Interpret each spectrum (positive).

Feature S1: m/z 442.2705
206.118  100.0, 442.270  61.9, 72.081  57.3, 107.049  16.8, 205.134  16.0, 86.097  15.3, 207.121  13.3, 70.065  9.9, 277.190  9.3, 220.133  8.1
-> C25H36N3O4+; most likely C25H35N3O4 as [M+H]+. No structure assigned. Observed at 2.3 min.
Peak assignments: 70.065 = C4H8N+ | 72.081 = C4H10N+ | 86.097 = C5H12N+ | 107.049 = C7H7O+ | 205.134 = C12H17N2O+ | 206.118 = C12H16NO2+ | 220.133 = C13H18NO2+ | 277.190 = C16H25N2O2+ (C9H11NO2 lost) | 442.270 = C25H36N3O4+ precursor
Structure candidates for C25H35N3O4 [M+H]+, most likely first: NCCCCN(CCCNC(=O)CCc1ccc(O)cc1)C(=O)CCc1ccc(O)cc1 (in silico): 0.17 | O=C(CCc1ccc(O)cc1)NCCCCNCCCNC(=O)CCc1ccc(O)cc1 (in silico): 0.03 | not listed: 0.80

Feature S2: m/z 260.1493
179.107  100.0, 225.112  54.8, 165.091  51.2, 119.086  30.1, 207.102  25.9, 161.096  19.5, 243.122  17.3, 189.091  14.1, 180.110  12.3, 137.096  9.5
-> Composition C12H22NO5+; not identified further. Observed at 2.3 min.
Peak assignments: 119.086 = C9H11+ (C3H11NO5 lost) | 137.096 = C9H13O+ (C3H9NO4 lost) | 161.096 = C11H13O+ (CH9NO4 lost) | 165.091 = C10H13O2+ (C2H9NO3 lost) | 179.107 = C11H15O2+ (CH7NO3 lost) | 189.091 = C12H13O2+ (H9NO3 lost) | 207.102 = C12H15O3+ (2 H2O + NH3 lost) | 225.112 = C12H17O4+ (H2O + NH3 lost) | 243.122 = C12H19O5+ (NH3 lost)

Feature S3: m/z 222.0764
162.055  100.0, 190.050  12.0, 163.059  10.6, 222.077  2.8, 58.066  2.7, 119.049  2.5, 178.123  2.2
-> C11H12NO4+; most likely C11H11NO4 as [M+H]+. No structure assigned. Observed at 2.4 min.
Peak assignments: 162.055 = C9H8NO2+ (C2H4O2 lost) | 190.050 = C10H8NO3+ (CH4O lost) | 222.077 = C11H12NO4+ precursor
Structure candidates for C11H11NO4 [M+H]+, most likely first: Methyl 5-hydroxyoxindole-3-acetate, COC(=O)CC1C(=O)Nc2ccc(O)cc21: 0.12 | not listed: 0.88

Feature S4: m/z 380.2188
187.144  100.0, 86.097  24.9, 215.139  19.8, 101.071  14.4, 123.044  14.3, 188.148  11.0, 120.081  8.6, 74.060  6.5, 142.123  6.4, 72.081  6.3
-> C19H30N3O5+; most likely C19H29N3O5 as [M+H]+. No structure assigned. Observed at 2.4 min.
Peak assignments: 72.081 = C4H10N+ | 74.060 = C3H8NO+ | 86.097 = C5H12N+ | 101.071 = C4H9N2O+ | 120.081 = C8H10N+ | 123.044 = C7H7O2+ | 142.123 = C8H16NO+ | 187.144 = C9H19N2O2+ (C10H11NO3 lost) | 215.139 = C10H19N2O3+ (C9H11NO2 lost)
Structure candidates for C19H29N3O5 [M+H]+, most likely first: Thr-Ile-Phe, CCC(C)C(NC(=O)C(N)C(C)O)C(=O)NC(Cc1ccccc1)C(=O)O: 0.44 | Thr-Leu-Phe, CC(C)CC(NC(=O)C(N)C(C)O)C(=O)NC(Cc1ccccc1)C(=O)O: 0.07 | not listed: 0.49

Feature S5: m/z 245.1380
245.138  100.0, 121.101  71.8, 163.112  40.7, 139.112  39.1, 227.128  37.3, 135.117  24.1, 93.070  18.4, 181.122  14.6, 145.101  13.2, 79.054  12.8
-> C12H21O5+; most likely C12H20O5 as [M+H]+. No structure assigned. Observed at 2.4 min.
Peak assignments: 79.054 = C6H7+ (C6H14O5 lost) | 93.070 = C7H9+ (C5H12O5 lost) | 121.101 = C9H13+ (C3H8O5 lost) | 135.117 = C10H15+ (C2H6O5 lost) | 139.112 = C9H15O+ (C3H6O4 lost) | 145.101 = C11H13+ (CH8O5 lost) | 163.112 = C11H15O+ (CH6O4 lost) | 181.122 = C11H17O2+ (CH2O2 + H2O lost) | 227.128 = C12H19O4+ (H2O lost) | 245.138 = C12H21O5+ precursor
Structure candidates for C12H20O5 [M+H]+, most likely first: Pandangolide 1a, CC1CCCCCC(O)C(=O)C(O)CC(=O)O1: 0.09 | 6-[5-(carboxymethyl)oxolan-2-yl]hexanoic acid, O=C(O)CCCCCC1CCC(CC(=O)O)O1: 0.05 | O=C(O)CCCCCCCC1OC(=O)CC1O: 0.03 | not listed: 0.83

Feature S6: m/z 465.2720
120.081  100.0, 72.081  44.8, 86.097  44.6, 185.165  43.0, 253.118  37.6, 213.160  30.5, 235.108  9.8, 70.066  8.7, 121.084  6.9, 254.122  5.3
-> C23H37N4O6+; most likely C23H36N4O6 as [M+H]+. No structure assigned. Observed at 2.4 min.
Peak assignments: 70.066 = C4H8N+ | 72.081 = C4H10N+ | 86.097 = C5H12N+ | 120.081 = C8H10N+ | 185.165 = C10H21N2O+ | 213.160 = C11H21N2O2+ | 235.108 = C12H15N2O3+ | 253.118 = C12H17N2O4+
Structure candidates for C23H36N4O6 [M+H]+, most likely first: CC(C)CC(NC(=O)C(N)C(C)C)C(=O)NC(Cc1ccccc1)C(=O)NC(CO)C(=O)O (in silico): 0.13 | CCC(C)C(NC(=O)C(N)C(C)C)C(=O)NC(Cc1ccccc1)C(=O)NC(CO)C(=O)O (in silico): 0.05 | not listed: 0.82

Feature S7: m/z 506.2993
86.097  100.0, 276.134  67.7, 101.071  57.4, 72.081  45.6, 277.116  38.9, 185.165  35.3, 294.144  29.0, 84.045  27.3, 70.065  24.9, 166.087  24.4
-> C25H40N5O6+; most likely C25H39N5O6 as [M+H]+. No structure assigned. Class: Polypeptides. Observed at 2.5 min.
Peak assignments: 70.065 = C4H8N+ | 72.081 = C4H10N+ | 84.045 = C4H6NO+ | 86.097 = C5H12N+ | 101.071 = C4H9N2O+ | 166.087 = C9H12NO2+ | 185.165 = C10H21N2O+ | 276.134 = C14H18N3O3+ | 277.116 = C9H17N4O6+ | 294.144 = C14H20N3O4+
Structure candidates for C25H39N5O6 [M+H]+, most likely first: CCC(C)C(N)C(=O)NC(C(=O)NC(CCC(N)=O)C(=O)NC(Cc1ccccc1)C(=O)O)C(C)C (in silico): 0.20 | not listed: 0.80

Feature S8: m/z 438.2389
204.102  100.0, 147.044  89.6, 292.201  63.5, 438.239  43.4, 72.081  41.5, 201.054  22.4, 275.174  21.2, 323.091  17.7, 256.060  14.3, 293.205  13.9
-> Formula C25H31N3O4, ion [M+H]+. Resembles Dicoumaroyl Spermidine (c1(O)ccc(C=CC(=O)NCCCNCCCCNC(=O)C=Cc2ccc(O)cc2)cc1) but not peak for peak; possibly an isomer. Observed at 2.5 min.
Peak assignments: 72.081 = C4H10N+ | 147.044 = C9H7O2+ | 204.102 = C12H14NO2+ | 275.174 = C16H23N2O2+ (C9H9NO2 lost) | 292.201 = C16H26N3O2+ (C9H6O2 lost) | 438.239 = C25H32N3O4+ precursor

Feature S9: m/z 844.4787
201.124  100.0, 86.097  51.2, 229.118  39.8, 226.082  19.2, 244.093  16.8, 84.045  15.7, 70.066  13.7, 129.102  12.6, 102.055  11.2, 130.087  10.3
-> C37H66N9O13+; most likely C37H65N9O13 as [M+H]+. No structure assigned. Observed at 2.5 min.
Peak assignments: 70.066 = C4H8N+ | 84.045 = C4H6NO+ | 86.097 = C5H12N+ | 102.055 = C4H8NO2+ | 129.102 = C6H13N2O+ | 130.087 = C6H12NO2+ | 201.124 = C9H17N2O3+

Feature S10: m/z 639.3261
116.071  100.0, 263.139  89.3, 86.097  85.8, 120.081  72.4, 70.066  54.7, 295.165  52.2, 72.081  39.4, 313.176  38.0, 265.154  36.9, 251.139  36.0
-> C30H47N4O11+; most likely C30H46N4O11 as [M+H]+. No structure assigned. Observed at 2.5 min.
Peak assignments: 70.066 = C4H8N+ | 72.081 = C4H10N+ | 86.097 = C5H12N+ | 116.071 = C5H10NO2+ | 120.081 = C8H10N+ | 251.139 = C13H19N2O3+ | 263.139 = C14H19N2O3+ | 265.154 = C14H21N2O3+ | 295.165 = C15H23N2O4+ | 313.176 = C15H25N2O5+
Structure candidates for C30H46N4O11 [M+H]+, most likely first: CC(C)CC(NC(=O)C(NCC(=O)C(O)C(O)C(O)CO)C(C)O)C(=O)NC(Cc1ccccc1)C(=O)N1CCCC1C(=O)O (in silico): 0.18 | not listed: 0.82

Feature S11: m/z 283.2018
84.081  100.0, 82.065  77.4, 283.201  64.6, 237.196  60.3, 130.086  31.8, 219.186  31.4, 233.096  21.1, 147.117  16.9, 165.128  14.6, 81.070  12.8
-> Composition C15H27N2O3+; not identified further. Observed at 2.5 min.
Peak assignments: 81.070 = C6H9+ | 82.065 = C5H8N+ | 84.081 = C5H10N+ (C10H17NO3 lost) | 130.086 = C6H12NO2+ (C9H15NO lost) | 147.117 = C11H15+ (C4H12N2O3 lost) | 165.128 = C11H17O+ (C4H10N2O2 lost) | 219.186 = C14H23N2+ (CH2O2 + H2O lost) | 237.196 = C14H25N2O+ (CH2O2 lost) | 283.201 = C15H27N2O3+ precursor

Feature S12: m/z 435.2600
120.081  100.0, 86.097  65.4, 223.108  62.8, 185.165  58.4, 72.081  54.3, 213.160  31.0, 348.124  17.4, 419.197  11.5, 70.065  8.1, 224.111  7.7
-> C22H35N4O5+; most likely C22H34N4O5 as [M+H]+. No structure assigned. Observed at 2.5 min.
Peak assignments: 70.065 = C4H8N+ | 72.081 = C4H10N+ | 86.097 = C5H12N+ | 120.081 = C8H10N+ | 185.165 = C10H21N2O+ | 213.160 = C11H21N2O2+ | 223.108 = C11H15N2O3+
Structure candidates for C22H34N4O5 [M+H]+, most likely first: CC(C)CC(NC(=O)C(N)C(C)C)C(=O)NC(Cc1ccccc1)C(=O)NCC(=O)O (in silico): 0.12 | CCC(C)C(NC(=O)C(N)C(C)C)C(=O)NC(Cc1ccccc1)C(=O)NCC(=O)O (in silico): 0.03 | not listed: 0.85

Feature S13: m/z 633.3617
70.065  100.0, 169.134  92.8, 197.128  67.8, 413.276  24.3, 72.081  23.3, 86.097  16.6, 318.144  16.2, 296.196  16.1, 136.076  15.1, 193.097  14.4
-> C31H49N6O8+; most likely C31H48N6O8 as [M+H]+. No structure assigned. Observed at 2.6 min.
Peak assignments: 70.065 = C4H8N+ | 72.081 = C4H10N+ | 86.097 = C5H12N+ | 136.076 = C8H10NO+ | 169.134 = C9H17N2O+ | 193.097 = C10H13N2O2+ | 197.128 = C10H17N2O2+ | 296.196 = C15H26N3O3+ | 318.144 = C16H20N3O4+ | 413.276 = C20H37N4O5+
Structure candidates for C31H48N6O8 [M+H]+, most likely first: CC(C)C(NC(=O)C(NC(=O)C(NC(=O)C1CCCN1C(=O)C(Cc1ccc(O)cc1)NC(=O)CN)C(C)C)C(C)C)C(=O)O (in silico): 0.22 | not listed: 0.78

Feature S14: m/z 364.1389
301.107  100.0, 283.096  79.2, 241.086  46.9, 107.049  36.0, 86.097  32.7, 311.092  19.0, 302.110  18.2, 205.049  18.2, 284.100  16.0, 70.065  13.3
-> Composition C18H22NO7+; not identified further. Observed at 2.6 min.
Peak assignments: 107.049 = C7H7O+ | 205.049 = C11H9O4+ (C7H13NO3 lost) | 241.086 = C15H13O3+ (C3H9NO4 lost) | 283.096 = C17H15O4+ (CH7NO3 lost) | 301.107 = C17H17O5+ (CH5NO2 lost) | 311.092 = C18H15O5+ (2 H2O + NH3 lost)

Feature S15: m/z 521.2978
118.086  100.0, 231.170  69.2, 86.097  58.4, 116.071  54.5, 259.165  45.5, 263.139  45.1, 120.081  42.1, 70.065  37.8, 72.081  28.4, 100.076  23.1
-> C26H41N4O7+; most likely C26H40N4O7 as [M+H]+. No structure assigned. Observed at 2.6 min.
Peak assignments: 70.065 = C4H8N+ | 72.081 = C4H10N+ | 86.097 = C5H12N+ | 100.076 = C5H10NO+ | 116.071 = C5H10NO2+ | 118.086 = C5H12NO2+ | 120.081 = C8H10N+ | 231.170 = C11H23N2O3+ | 259.165 = C12H23N2O4+ | 263.139 = C14H19N2O3+

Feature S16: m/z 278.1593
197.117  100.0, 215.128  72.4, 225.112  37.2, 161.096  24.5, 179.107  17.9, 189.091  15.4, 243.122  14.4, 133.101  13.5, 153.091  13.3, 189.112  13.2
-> C12H24NO6+; most likely C12H20O6 as [M+NH4]+. No structure assigned. Observed at 2.6 min.
Peak assignments: 133.101 = C10H13+ (C2H11NO6 lost) | 153.091 = C9H13O2+ (C3H11NO4 lost) | 161.096 = C11H13O+ (CH11NO5 lost) | 179.107 = C11H15O2+ (CH9NO4 lost) | 189.091 = C12H13O2+ (H11NO4 lost) | 189.112 = C9H17O4+ (C3H7NO2 lost) | 197.117 = C11H17O3+ (CH7NO3 lost) | 215.128 = C11H19O4+ (CH5NO2 lost) | 225.112 = C12H17O4+ (2 H2O + NH3 lost) | 243.122 = C12H19O5+ (H2O + NH3 lost)
Structure candidates for C12H20O6 [M+NH4]+, most likely first: O=C(O)CCCCCCCC(=O)CC(O)C(=O)O (in silico): 0.14 | 8-[(2S,4S)-2,4-dihydroxy-3-oxooxolan-2-yl]octanoic acid, O=C(O)CCCCCCCC1(O)OCC(O)C1=O: 0.09 | not listed: 0.77

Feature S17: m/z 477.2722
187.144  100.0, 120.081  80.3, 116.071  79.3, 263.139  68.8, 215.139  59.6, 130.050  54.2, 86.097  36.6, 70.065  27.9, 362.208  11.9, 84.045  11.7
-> C24H37N4O6+; most likely C24H36N4O6 as [M+H]+. No structure assigned. Observed at 2.6 min.
Peak assignments: 70.065 = C4H8N+ | 84.045 = C4H6NO+ | 86.097 = C5H12N+ | 116.071 = C5H10NO2+ | 120.081 = C8H10N+ | 130.050 = C5H8NO3+ | 187.144 = C9H19N2O2+ | 215.139 = C10H19N2O3+ | 263.139 = C14H19N2O3+ | 362.208 = C19H28N3O4+ (C5H9NO2 lost)
Structure candidates for C24H36N4O6 [M+H]+, most likely first: CCC(C)C(NC(=O)C(N)C(C)O)C(=O)NC(Cc1ccccc1)C(=O)N1CCCC1C(=O)O (in silico): 0.19 | CC(C)CC(NC(=O)C(N)C(C)O)C(=O)NC(Cc1ccccc1)C(=O)N1CCCC1C(=O)O (in silico): 0.03 | not listed: 0.78

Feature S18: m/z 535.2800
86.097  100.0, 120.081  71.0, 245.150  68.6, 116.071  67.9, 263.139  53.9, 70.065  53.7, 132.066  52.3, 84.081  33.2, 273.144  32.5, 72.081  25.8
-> C26H39N4O8+; most likely C26H38N4O8 as [M+H]+. No structure assigned. Observed at 2.6 min.
Peak assignments: 70.065 = C4H8N+ | 72.081 = C4H10N+ | 84.081 = C5H10N+ | 86.097 = C5H12N+ | 116.071 = C5H10NO2+ | 120.081 = C8H10N+ | 132.066 = C5H10NO3+ | 245.150 = C11H21N2O4+ | 263.139 = C14H19N2O3+ | 273.144 = C12H21N2O5+

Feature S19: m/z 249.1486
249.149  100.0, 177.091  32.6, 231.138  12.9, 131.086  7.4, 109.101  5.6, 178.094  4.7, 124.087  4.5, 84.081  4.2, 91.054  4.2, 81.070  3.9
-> Precursor ion composition C15H21O3+; no structure assigned. Observed at 2.6 min.
Peak assignments: 81.070 = C6H9+ (C9H12O3 lost) | 91.054 = C7H7+ (C8H14O3 lost) | 109.101 = C8H13+ (C7H8O3 lost) | 131.086 = C10H11+ (C5H10O3 lost) | 177.091 = C11H13O2+ (C4H8O lost) | 231.138 = C15H19O2+ (H2O lost) | 249.149 = C15H21O3+ precursor

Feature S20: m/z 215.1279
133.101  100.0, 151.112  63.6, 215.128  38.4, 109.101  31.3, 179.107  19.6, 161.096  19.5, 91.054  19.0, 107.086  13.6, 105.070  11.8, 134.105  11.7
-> Composition C11H19O4+; not identified further. Observed at 2.7 min.
Peak assignments: 91.054 = C7H7+ (C4H12O4 lost) | 105.070 = C8H9+ (C3H10O4 lost) | 107.086 = C8H11+ (C3H8O4 lost) | 109.101 = C8H13+ (C3H6O4 lost) | 133.101 = C10H13+ (CH6O4 lost) | 151.112 = C10H15O+ (CH2O2 + H2O lost) | 161.096 = C11H13O+ (3 H2O lost) | 179.107 = C11H15O2+ (2 H2O lost) | 215.128 = C11H19O4+ precursor

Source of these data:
Organism: Mus musculus
MS platform: Q Exactive
Preparation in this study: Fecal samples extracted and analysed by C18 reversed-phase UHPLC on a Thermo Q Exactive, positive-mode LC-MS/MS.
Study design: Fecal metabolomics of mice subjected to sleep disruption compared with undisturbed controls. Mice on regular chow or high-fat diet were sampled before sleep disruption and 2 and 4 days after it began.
This injection: material: feces; medium: regular chow diet; latitude and longitude as deposited: 42.06 N, 87.67 W; time: day 4 of sleep disruption; treatment: control (no sleep disruption); strain: C57BL/6N; method: C18 RP UHPLC, Q Exactive, positive mode
Study: ONR MouseStudy
